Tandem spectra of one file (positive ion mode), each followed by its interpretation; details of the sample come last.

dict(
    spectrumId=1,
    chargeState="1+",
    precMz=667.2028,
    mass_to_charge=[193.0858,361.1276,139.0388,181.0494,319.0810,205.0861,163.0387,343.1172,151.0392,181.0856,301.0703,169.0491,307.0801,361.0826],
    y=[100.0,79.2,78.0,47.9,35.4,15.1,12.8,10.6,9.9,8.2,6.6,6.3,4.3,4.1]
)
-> Ion C34H35O14+, likely [M+H]+ of C34H34O14; structure open. (p = 0.98). It comes off at 324 s.
Peaks: 139.0388 = C7H7O3+; 151.0392 = C8H7O3+; 163.0387 = C9H7O3+; 169.0491 = C8H9O4+; 181.0494 = C9H9O4+; 181.0856 = C10H13O3+; 193.0858 = C11H13O3+; 205.0861 = C12H13O3+; 301.0703 = C16H13O6+; 307.0801 = C15H15O7+; 319.0810 = C16H15O7+; 343.1172 = C19H19O6+; 361.1276 = C19H21O7+

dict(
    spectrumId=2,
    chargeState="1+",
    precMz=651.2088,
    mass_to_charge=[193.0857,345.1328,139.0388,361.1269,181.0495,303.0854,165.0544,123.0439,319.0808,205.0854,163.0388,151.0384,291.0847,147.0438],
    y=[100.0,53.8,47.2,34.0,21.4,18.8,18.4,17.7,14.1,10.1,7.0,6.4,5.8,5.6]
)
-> Ion C34H35O13+, likely [M+H]+ of C34H34O13; structure open. (p = 0.99). It comes off at 341 s.
Peaks: 123.0439 = C7H7O2+; 139.0388 = C7H7O3+; 147.0438 = C9H7O2+; 151.0384 = C8H7O3+; 163.0388 = C9H7O3+; 165.0544 = C9H9O3+; 181.0495 = C9H9O4+; 193.0857 = C11H13O3+; 205.0854 = C12H13O3+; 303.0854 = C16H15O6+; 319.0808 = C16H15O7+; 345.1328 = C19H21O6+; 361.1269 = C19H21O7+

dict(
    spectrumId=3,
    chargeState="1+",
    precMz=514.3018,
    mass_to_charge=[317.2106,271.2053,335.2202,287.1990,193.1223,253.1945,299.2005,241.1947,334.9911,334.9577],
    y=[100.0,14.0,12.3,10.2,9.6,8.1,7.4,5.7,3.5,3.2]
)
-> Ion C26H44NO9+, likely [M+NH4]+ of C26H40O9; structure open. Class: Prenol lipids. (p = 0.98). It comes off at 317 s.
Peaks: 193.1223 = C12H17O2+; 241.1947 = C18H25+; 253.1945 = C19H25+; 271.2053 = C19H27O+; 317.2106 = C20H29O3+

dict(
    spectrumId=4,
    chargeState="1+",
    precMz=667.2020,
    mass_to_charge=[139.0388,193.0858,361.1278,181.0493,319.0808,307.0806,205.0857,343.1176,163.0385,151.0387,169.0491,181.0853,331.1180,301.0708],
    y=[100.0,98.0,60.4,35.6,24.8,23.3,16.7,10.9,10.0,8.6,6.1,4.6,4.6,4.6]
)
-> Ion C34H35O14+, likely [M+H]+ of C34H34O14; structure open. (p = 0.98). It comes off at 296 s.
Peaks: 139.0388 = C7H7O3+; 151.0387 = C8H7O3+; 163.0385 = C9H7O3+; 169.0491 = C8H9O4+; 181.0493 = C9H9O4+; 181.0853 = C10H13O3+; 193.0858 = C11H13O3+; 205.0857 = C12H13O3+; 301.0708 = C16H13O6+; 307.0806 = C15H15O7+; 319.0808 = C16H15O7+; 331.1180 = C18H19O6+; 343.1176 = C19H19O6+; 361.1278 = C19H21O7+

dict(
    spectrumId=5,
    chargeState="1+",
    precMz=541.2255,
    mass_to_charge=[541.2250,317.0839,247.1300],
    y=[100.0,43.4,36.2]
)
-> Ion C24H38NaO12+, likely [M+Na]+ of C24H38O12; structure open. (p = 1.00). It comes off at 301 s.
Peaks: 247.1300 = C13H20NaO3+; 317.0839 = C11H18NaO9+; 541.2250 = precursor
Candidates for C24H38O12 [M+Na]+, with the chance of each: CC(=O)C=CC12OC1(C)CC(OC1OC(COC3OCC(O)(CO)C3O)C(O)C(O)C1O)CC2(C)C: 0.05; CC(=O)C=CC1=C(C)C(OC2(C3OCC(O)(CO)C3O)OC(CO)C(O)C(O)C2O)C(O)CC1(C)C: 0.05; other: 0.90

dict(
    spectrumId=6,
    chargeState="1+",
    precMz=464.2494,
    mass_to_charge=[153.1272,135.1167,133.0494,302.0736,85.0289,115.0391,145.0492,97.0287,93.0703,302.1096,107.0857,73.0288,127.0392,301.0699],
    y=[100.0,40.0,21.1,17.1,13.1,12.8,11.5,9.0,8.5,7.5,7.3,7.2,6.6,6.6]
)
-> Ion C21H38NO10+, likely [M+NH4]+ of C21H34O10; structure open. (p = 0.97). It comes off at 305 s.
Peaks: 73.0288 = C3H5O2+; 85.0289 = C4H5O2+; 93.0703 = C7H9+; 97.0287 = C5H5O2+; 107.0857 = C8H11+; 115.0391 = C5H7O3+; 127.0392 = C6H7O3+; 133.0494 = C5H9O4+; 135.1167 = C10H15+; 145.0492 = C6H9O4+; 153.1272 = C10H17O+; 302.1096 = C9H20NO10+

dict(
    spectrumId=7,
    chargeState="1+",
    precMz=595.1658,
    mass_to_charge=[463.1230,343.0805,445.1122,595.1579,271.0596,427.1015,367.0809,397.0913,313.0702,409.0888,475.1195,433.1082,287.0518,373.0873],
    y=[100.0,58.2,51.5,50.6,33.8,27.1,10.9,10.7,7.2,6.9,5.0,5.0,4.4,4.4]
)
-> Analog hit: Polygalaxanthone XI | COc1cc2c(=O)c3c(O)c(C4OC(CO)C(O)C(O)C4OC4OCC(O)(CO)C4O)c(O)cc3oc2cc1O | [M+H]+ | delta +26.0157 | +C2H2. Likely C27H30O15, observed as [M+H]+. Treat the relationship as a lead only. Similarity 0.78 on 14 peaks. It comes off at 265 s.
Peaks: 271.0596 = C15H11O5+; 313.0702 = C17H13O6+; 343.0805 = C18H15O7+; 367.0809 = C20H15O7+; 397.0913 = C21H17O8+; 427.1015 = C22H19O9+; 445.1122 = C22H21O10+; 463.1230 = C22H23O11+

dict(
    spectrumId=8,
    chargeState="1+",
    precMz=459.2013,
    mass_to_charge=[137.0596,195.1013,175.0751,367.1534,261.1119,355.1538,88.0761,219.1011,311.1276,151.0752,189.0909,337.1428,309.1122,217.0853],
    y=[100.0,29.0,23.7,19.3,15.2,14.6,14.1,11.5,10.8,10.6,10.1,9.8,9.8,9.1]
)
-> Ion formula probably C25H31O8+. (p = 0.86). It comes off at 288 s.
Peaks: 137.0596 = C8H9O2+; 151.0752 = C9H11O2+; 175.0751 = C11H11O2+; 189.0909 = C12H13O2+; 195.1013 = C11H15O3+; 217.0853 = C13H13O3+; 219.1011 = C13H15O3+; 261.1119 = C15H17O4+; 309.1122 = C19H17O4+; 311.1276 = C19H19O4+; 337.1428 = C21H21O4+; 355.1538 = C21H23O5+; 367.1534 = C22H23O5+ loss of C3H8O3

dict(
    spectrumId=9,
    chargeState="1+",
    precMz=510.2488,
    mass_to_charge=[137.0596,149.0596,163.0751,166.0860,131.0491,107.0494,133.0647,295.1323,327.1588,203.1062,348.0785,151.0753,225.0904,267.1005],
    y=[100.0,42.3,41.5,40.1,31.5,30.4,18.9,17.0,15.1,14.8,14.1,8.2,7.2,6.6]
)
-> Ion C29H36NO7+, likely [M+H]+ of C29H35NO7; structure open. (p = 0.90). It comes off at 293 s.
Peaks: 107.0494 = C7H7O+; 131.0491 = C9H7O+; 133.0647 = C9H9O+; 137.0596 = C8H9O2+; 149.0596 = C9H9O2+; 151.0753 = C9H11O2+; 163.0751 = C10H11O2+; 166.0860 = C9H12NO2+; 203.1062 = C13H15O2+; 225.0904 = C15H13O2+; 267.1005 = C17H15O3+; 295.1323 = C19H19O3+; 327.1588 = C20H23O4+
Candidates for C29H35NO7 [M+H]+, with the chance of each: COc1cc(CC(CO)C(COC(=O)CC(N)c2ccccc2)Cc2ccc(O)c(OC)c2)ccc1O (in silico): 0.22; other: 0.78

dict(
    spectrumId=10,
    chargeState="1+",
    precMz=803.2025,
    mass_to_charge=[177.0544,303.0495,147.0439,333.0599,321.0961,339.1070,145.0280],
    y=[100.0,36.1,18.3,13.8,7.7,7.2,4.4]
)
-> The ion is C37H39O20+. Class: Flavonoids. (p = 0.99). It comes off at 289 s.
Peaks: 145.0280 = C9H5O2+; 147.0439 = C9H7O2+; 177.0544 = C10H9O3+; 303.0495 = C15H11O7+; 321.0961 = C16H17O7+; 333.0599 = C16H13O8+; 339.1070 = C16H19O8+

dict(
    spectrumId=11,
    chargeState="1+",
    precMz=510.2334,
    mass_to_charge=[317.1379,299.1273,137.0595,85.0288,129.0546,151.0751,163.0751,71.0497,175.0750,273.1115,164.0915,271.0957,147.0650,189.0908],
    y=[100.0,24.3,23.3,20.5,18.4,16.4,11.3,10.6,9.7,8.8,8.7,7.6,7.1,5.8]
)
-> C25H32O10, [M+NH4]+: Massonianoside B or an isomer (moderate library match). C(O)CCc1cc(O)c2c(c1)C(CO)C(c1ccc(OC3OC(C)C(O)C(O)C3O)c(OC)c1)O2. It comes off at 251 s.
Peaks: 71.0497 = C4H7O+; 85.0288 = C4H5O2+; 129.0546 = C6H9O3+; 137.0595 = C8H9O2+; 147.0650 = C6H11O4+; 151.0751 = C9H11O2+; 163.0751 = C10H11O2+; 164.0915 = C6H14NO4+; 175.0750 = C11H11O2+; 189.0908 = C12H13O2+; 271.0957 = C16H15O4+; 273.1115 = C16H17O4+; 299.1273 = C18H19O4+; 317.1379 = C18H21O5+

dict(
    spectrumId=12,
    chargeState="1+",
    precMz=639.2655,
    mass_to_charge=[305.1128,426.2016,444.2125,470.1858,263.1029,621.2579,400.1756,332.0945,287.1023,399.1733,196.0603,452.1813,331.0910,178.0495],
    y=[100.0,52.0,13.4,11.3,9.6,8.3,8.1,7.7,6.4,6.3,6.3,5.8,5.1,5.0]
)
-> Level 4: C35H37F3N2O6 | [M+H]+. It comes off at 293 s.
Peaks: 178.0495 = C9H8NO3+; 196.0603 = C9H10NO4+; 287.1023 = C15H15N2O4+; 400.1756 = C22H26NO6+; 621.2579 = C35H36F3N2O5+ loss of H2O

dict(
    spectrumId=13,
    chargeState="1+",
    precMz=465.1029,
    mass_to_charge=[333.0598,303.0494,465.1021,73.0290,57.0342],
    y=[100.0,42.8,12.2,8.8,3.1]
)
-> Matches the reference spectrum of Qercetin3'-glucoside. Formula C21H20O12, ion [M+H]+, structure O=c1c(O)c(-c2ccc(O)c(OC3OC(CO)C(O)C(O)C3O)c2)oc2cc(O)cc(O)c12. Stereochemistry is not determined. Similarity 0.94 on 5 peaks. It comes off at 281 s.
Peaks: 57.0342 = C3H5O+; 73.0290 = C3H5O2+; 303.0494 = C15H11O7+; 333.0598 = C16H13O8+; 465.1021 = precursor

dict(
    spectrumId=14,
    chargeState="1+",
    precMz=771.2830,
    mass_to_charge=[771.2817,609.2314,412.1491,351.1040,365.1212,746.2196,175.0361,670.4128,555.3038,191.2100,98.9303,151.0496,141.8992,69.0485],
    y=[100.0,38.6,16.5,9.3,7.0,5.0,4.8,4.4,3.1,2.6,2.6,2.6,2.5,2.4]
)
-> Ion C37H48NaO16+, likely [M+Na]+ of C37H48O16; structure open. (p = 0.96). It comes off at 283 s.
Peaks: 175.0361 = C8H8NaO3+; 351.1040 = C15H20NaO8+; 365.1212 = C16H22NaO8+; 412.1491 = C21H25NaO7+•; 609.2314 = C31H38NaO11+; 771.2817 = precursor
Candidates for C37H48O16 [M+Na]+, with the chance of each: COc1cc(C(O)C(CO)Oc2c(OC)cc(C3Oc4c(OC)cc(CCCO)cc4C3CO)cc2OC)ccc1OC1OC(CO)C(O)C(O)C1O (in silico): 0.13; COc1cc(CC2COC(c3cc(OC)c(OC(CO)C(O)c4ccc(OC5OC(CO)C(O)C(O)C5O)c(OC)c4)c(OC)c3)C2CO)ccc1O (in silico): 0.07; other: 0.80

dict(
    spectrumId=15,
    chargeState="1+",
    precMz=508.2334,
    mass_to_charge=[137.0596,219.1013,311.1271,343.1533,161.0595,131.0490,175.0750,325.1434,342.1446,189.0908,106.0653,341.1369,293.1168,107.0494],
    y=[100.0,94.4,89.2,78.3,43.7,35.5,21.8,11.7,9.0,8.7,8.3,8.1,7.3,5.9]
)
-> The ion is C29H34NO7+. (p = 0.95). It comes off at 305 s.
Peaks: 106.0653 = C7H8N+; 107.0494 = C7H7O+; 131.0490 = C9H7O+; 137.0596 = C8H9O2+; 161.0595 = C10H9O2+; 175.0750 = C11H11O2+; 189.0908 = C12H13O2+; 219.1013 = C13H15O3+; 293.1168 = C19H17O3+; 311.1271 = C19H19O4+; 325.1434 = C20H21O4+; 343.1533 = C20H23O5+

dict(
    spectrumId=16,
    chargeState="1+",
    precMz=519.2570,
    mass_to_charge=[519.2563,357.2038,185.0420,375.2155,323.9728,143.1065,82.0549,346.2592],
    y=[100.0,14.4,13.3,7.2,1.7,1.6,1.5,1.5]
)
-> Ion C26H40NaO9+, likely [M+Na]+ of C26H40O9; structure open. (p = 0.96). It comes off at 317 s.
Peaks: 143.1065 = C8H15O2+; 185.0420 = C6H10NaO5+; 357.2038 = C20H30NaO4+; 519.2563 = precursor
Candidates for C26H40O9 [M+Na]+, with the chance of each: Paniculoside II, C=C1C2CC(O)C3C4(C)CCCC(C)(C(=O)OC5OC(CO)C(O)C(O)C5O)C4CCC3(C2)C1O: 0.13; CC1(C(=O)OC2OC(CO)C(O)C(O)C2O)CCCC2(C)C1CC=C1CC(O)(CO)C3CCC12C3: 0.08; C=C1C2CCC3(O)C4(C)CCCC(C)(C(=O)OC5OC(CO)C(O)C(O)C5O)C4CCC3(C2)C1O: 0.05; other: 0.74

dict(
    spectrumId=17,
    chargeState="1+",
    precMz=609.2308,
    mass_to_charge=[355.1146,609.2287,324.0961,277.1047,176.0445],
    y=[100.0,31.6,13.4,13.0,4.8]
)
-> Ion C31H38NaO11+, likely [M+Na]+ of C31H38O11; structure open. (p = 0.97). It comes off at 285 s.
Peaks: 277.1047 = C13H18NaO5+; 324.0961 = C17H17NaO5+•; 355.1146 = C18H20NaO6+; 609.2287 = precursor

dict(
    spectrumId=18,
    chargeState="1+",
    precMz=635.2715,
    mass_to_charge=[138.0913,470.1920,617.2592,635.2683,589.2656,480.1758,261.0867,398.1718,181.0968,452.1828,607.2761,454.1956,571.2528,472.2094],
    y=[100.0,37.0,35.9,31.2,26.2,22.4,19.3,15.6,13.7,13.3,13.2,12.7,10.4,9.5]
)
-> Ion C33H39N4O9+, likely [M+H]+ of C33H38N4O9; structure open. Class: Tetrapyrroles and derivatives. (p = 0.93). It comes off at 298 s.
Peaks: 138.0913 = C8H12NO+; 181.0968 = C9H13N2O2+; 261.0867 = C13H13N2O4+; 398.1718 = C21H24N3O5+; 452.1828 = C24H26N3O6+; 470.1920 = C24H28N3O7+; 472.2094 = C24H30N3O7+; 480.1758 = C25H26N3O7+; 589.2656 = C32H37N4O7+ loss of CH2O2; 607.2761 = C32H39N4O8+ loss of CO; 617.2592 = C33H37N4O8+ loss of H2O; 635.2683 = precursor

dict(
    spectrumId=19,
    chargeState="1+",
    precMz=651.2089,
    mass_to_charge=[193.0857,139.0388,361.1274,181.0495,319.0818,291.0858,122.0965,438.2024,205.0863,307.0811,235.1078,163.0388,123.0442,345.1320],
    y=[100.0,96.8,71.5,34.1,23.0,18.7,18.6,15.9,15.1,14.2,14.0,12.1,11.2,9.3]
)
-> Ion C34H35O13+, likely [M+H]+ of C34H34O13; structure open. (p = 0.97). It comes off at 318 s.
Peaks: 123.0442 = C7H7O2+; 139.0388 = C7H7O3+; 163.0388 = C9H7O3+; 181.0495 = C9H9O4+; 193.0857 = C11H13O3+; 205.0863 = C12H13O3+; 291.0858 = C15H15O6+; 307.0811 = C15H15O7+; 319.0818 = C16H15O7+; 345.1320 = C19H21O6+; 361.1274 = C19H21O7+; 438.2024 = C26H30O6+•

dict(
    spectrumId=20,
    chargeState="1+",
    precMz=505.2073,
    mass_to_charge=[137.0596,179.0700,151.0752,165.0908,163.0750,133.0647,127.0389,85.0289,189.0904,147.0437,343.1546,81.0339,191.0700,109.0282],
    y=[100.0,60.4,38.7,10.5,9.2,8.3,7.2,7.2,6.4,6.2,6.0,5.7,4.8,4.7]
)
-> The ion is C26H33O10+. (p = 0.98). It comes off at 351 s.
Peaks: 81.0339 = C5H5O+; 85.0289 = C4H5O2+; 109.0282 = C6H5O2+; 127.0389 = C6H7O3+; 133.0647 = C9H9O+; 137.0596 = C8H9O2+; 147.0437 = C9H7O2+; 151.0752 = C9H11O2+; 163.0750 = C10H11O2+; 165.0908 = C10H13O2+; 179.0700 = C10H11O3+; 189.0904 = C12H13O2+; 191.0700 = C11H11O3+; 343.1546 = C20H23O5+

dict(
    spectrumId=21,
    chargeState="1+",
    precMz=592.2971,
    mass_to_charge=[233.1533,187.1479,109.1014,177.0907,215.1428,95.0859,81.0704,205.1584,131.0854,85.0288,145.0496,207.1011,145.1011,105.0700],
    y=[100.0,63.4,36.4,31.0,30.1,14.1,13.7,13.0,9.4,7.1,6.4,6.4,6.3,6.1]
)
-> Ion C27H46NO13+, likely [M+NH4]+ of C27H42O13; structure open. Class: Prenol lipids. (p = 0.93). It comes off at 281 s.
Peaks: 81.0704 = C6H9+; 85.0288 = C4H5O2+; 95.0859 = C7H11+; 105.0700 = C8H9+; 109.1014 = C8H13+; 131.0854 = C10H11+; 145.0496 = C6H9O4+; 145.1011 = C11H13+; 177.0907 = C11H13O2+; 187.1479 = C14H19+; 205.1584 = C14H21O+; 207.1011 = C12H15O3+; 215.1428 = C15H19O+; 233.1533 = C15H21O2+

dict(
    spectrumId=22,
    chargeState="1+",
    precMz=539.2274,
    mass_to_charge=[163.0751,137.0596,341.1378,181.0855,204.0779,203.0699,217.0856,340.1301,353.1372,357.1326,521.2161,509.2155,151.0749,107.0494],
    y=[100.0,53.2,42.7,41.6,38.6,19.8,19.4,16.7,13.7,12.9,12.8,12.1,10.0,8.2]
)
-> The ion is C30H35O9+. (p = 1.00). It comes off at 296 s.
Peaks: 107.0494 = C7H7O+; 137.0596 = C8H9O2+; 151.0749 = C9H11O2+; 163.0751 = C10H11O2+; 181.0855 = C10H13O3+; 203.0699 = C12H11O3+; 204.0779 = C12H12O3+•; 217.0856 = C13H13O3+; 340.1301 = C20H20O5+•; 341.1378 = C20H21O5+; 353.1372 = C21H21O5+; 357.1326 = C20H21O6+; 509.2155 = C29H33O8+ loss of CH2O; 521.2161 = C30H33O8+ loss of H2O

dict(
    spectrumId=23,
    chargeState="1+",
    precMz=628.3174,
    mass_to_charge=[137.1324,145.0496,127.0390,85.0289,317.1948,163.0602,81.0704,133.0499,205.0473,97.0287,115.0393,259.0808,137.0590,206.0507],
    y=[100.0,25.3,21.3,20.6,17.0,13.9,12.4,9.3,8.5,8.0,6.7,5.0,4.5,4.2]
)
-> Ion C27H50NO15+, likely [M+NH4]+ of C27H46O15; structure open. (p = 0.95). It comes off at 292 s.
Peaks: 81.0704 = C6H9+; 85.0289 = C4H5O2+; 97.0287 = C5H5O2+; 115.0393 = C5H7O3+; 127.0390 = C6H7O3+; 133.0499 = C5H9O4+; 137.0590 = C8H9O2+; 137.1324 = C10H17+; 145.0496 = C6H9O4+; 163.0602 = C6H11O5+; 259.0808 = C11H15O7+; 317.1948 = C16H29O6+

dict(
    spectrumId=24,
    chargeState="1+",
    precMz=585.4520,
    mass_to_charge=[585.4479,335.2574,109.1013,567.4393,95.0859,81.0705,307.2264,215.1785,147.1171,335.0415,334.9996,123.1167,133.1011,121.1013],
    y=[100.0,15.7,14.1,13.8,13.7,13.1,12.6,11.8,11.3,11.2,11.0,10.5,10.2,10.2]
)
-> Unknown. It comes off at 346 s.

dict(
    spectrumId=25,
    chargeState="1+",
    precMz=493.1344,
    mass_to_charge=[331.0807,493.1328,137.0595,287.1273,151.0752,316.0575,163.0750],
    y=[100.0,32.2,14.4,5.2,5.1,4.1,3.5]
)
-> The ion is C23H25O12+. (p = 0.94). It comes off at 354 s.
Peaks: 137.0595 = C8H9O2+; 151.0752 = C9H11O2+; 287.1273 = C17H19O4+; 331.0807 = C17H15O7+; 493.1328 = precursor

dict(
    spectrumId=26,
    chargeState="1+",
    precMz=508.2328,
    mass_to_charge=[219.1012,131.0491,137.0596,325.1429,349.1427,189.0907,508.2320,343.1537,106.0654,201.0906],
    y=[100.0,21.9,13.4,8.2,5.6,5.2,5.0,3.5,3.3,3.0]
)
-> The ion is C29H34NO7+. (p = 0.95). It comes off at 277 s.
Peaks: 131.0491 = C9H7O+; 137.0596 = C8H9O2+; 189.0907 = C12H13O2+; 219.1012 = C13H15O3+; 325.1429 = C20H21O4+; 349.1427 = C22H21O4+; 508.2320 = precursor

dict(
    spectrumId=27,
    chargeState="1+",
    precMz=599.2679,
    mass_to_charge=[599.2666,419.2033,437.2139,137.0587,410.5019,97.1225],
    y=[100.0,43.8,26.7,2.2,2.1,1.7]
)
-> The ion is C27H44NaO13+. (p = 0.92). It comes off at 360 s.
Peaks: 419.2033 = C21H32NaO7+; 437.2139 = C21H34NaO8+; 599.2666 = precursor

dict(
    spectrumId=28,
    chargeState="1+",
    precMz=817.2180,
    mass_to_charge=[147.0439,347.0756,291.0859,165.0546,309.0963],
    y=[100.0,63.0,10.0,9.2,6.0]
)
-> The ion is C38H41O20+. (p = 0.99). It comes off at 294 s.
Peaks: 147.0439 = C9H7O2+; 165.0546 = C9H9O3+; 291.0859 = C15H15O6+; 309.0963 = C15H17O7+; 347.0756 = C17H15O8+

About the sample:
Sample origin: Larix laricina
Acquired on: Orbitrap Fusion
Sample: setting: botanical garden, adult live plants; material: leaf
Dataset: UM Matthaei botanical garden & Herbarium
